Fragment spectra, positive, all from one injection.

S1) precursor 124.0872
81.0449; 1 [C4H5N2+ loss of C2H5N]
83.0606; 11 [C4H7N2+ loss of C2H3N]
84.0446; 4
84.0639; 1
107.0606; 4 [C6H7N2+ loss of NH3]
124.0873; 100 [precursor]
Which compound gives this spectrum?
Ion formula C6H10N3+; adduct and structure open. Confidence 1.00. Observed at 420 s.

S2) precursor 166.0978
83.0605; 6 [C4H7N2+ loss of C4H5NO]
109.0763; 6 [C6H9N2+ loss of C2H3NO]
120.0810; 10
124.0872; 100 [C6H10N3+ loss of C2H2O]
125.0713; 10 [C6H9N2O+ loss of C2H3N]
125.0824; 20
125.0901; 6
148.0873; 6 [C8H10N3+ loss of H2O]
150.1028; 6
166.0977; 25 [precursor]
What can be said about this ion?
Ion C8H12N3O+, likely [M+H]+ of C8H11N3O; structure open. Confidence 0.89. Observed at 420 s.
Structure candidates for C8H11N3O [M+H]+, most likely first: 0.09 N-(2,5-dimethylpyrimidin-4-yl)acetamide, CC(=O)Nc1nc(C)ncc1C (in silico); 0.04 CC(=O)Nc1cnc(C)nc1C (in silico); 0.04 CC(=O)Nc1nc(C)cnc1C (in silico); 0.83 not listed

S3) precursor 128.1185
59.0609; 28 [C2H7N2+ loss of C4H7N]
60.0449; 19
70.0655; 36 [C4H8N+ loss of C2H6N2]
82.0654; 11 [C5H8N+ loss of CH6N2]
83.0606; 16 [C4H7N2+ loss of C2H7N]
84.0809; 8 [C5H10N+ loss of CH4N2]
85.0762; 29 [C4H9N2+ loss of C2H5N]
100.0758; 14
111.0919; 100 [C6H11N2+ loss of NH3]
128.1185; 15 [precursor]
What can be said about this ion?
Ion formula C6H14N3+; adduct and structure open. Confidence 1.00. Observed at 412 s.
Structure candidates for C6H13N3 [M+H]+, most likely first: 0.10 2-(2-methyl-4,5-dihydroimidazol-1-yl)ethanamine, CC1=NCCN1CCN; 0.90 not listed

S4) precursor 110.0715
56.0500; 1 [C3H6N+ loss of C2H2N2]
58.0530; 1
68.0499; 7 [C4H6N+ loss of CH2N2]
69.0451; 14 [C3H5N2+ loss of C2H3N]
70.0655; 10 [C4H8N+ loss of CN2]
83.0606; 5 [C4H7N2+ loss of HCN]
87.0041; 2
88.0043; 1
93.0448; 3 [C5H5N2+ loss of NH3]
110.0715; 100 [precursor]
Identity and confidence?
Ion formula C5H8N3+; adduct and structure open. Confidence 1.00. Observed at 419 s.

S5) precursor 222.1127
58.0656; 44 [C3H8N+ loss of C9H8O3]
113.9639; 40
119.0494; 47 [C8H7O+ loss of C4H9NO2]
141.9589; 43
155.9749; 21
159.9694; 25
165.0548; 16 [C9H9O3+ loss of C3H7N]
178.1230; 52 [C11H16NO+ loss of CO2]
200.9727; 23
222.1127; 100 [precursor]
What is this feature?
Ion formula C12H16NO3+; adduct and structure open. Confidence 1.00. Observed at 417 s.

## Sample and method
Sample origin: Homo sapiens
Acquired on: Q Exactive
Study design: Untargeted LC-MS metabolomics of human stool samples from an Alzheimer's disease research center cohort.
Sample metadata: material: stool
Study: U19 Stanford ADRC Samples
